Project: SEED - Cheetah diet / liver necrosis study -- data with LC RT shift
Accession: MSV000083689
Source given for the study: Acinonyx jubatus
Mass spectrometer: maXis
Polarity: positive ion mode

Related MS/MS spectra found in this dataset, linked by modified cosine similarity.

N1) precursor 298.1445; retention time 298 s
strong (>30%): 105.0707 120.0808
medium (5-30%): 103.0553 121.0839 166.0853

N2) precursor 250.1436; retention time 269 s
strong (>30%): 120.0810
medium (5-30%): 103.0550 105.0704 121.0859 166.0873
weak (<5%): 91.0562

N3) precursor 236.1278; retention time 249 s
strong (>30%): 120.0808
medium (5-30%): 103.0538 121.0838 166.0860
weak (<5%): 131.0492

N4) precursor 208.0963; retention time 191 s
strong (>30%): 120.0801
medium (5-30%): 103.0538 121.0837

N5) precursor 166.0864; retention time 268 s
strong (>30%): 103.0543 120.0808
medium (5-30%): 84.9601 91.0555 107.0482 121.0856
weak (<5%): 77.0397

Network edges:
N4 - N5: 42.0098 (+C2H2O)
N2 - N4: 42.0474 (+C3H6)
N3 - N4: 28.0316 (+C2H4)
N1 - N2: 48.0009 (+C4)

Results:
N5: C9H11NO2, seen as [M+H]+. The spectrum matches Phenylalanine, NC(Cc1ccccc1)C(=O)O (MSI level 2).
N4: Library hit: N-acetylphenylalanine; C11H13NO3; [M+H]+; CC(O)=NC(Cc1ccccc1)C(=O)O.
N2: Composition C14H20NO3+; not identified further.
N3: C13H17NO3, seen as [M+H]+. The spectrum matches Phe-C4:0, CCCC(=O)NC(Cc1ccccc1)C(=O)O (MSI level 2).
N1: Level 2: C18H19NO3 | [M+H]+ | c1cccc(CCC(=O)NC(Cc2ccccc2)C(=O)O)c1
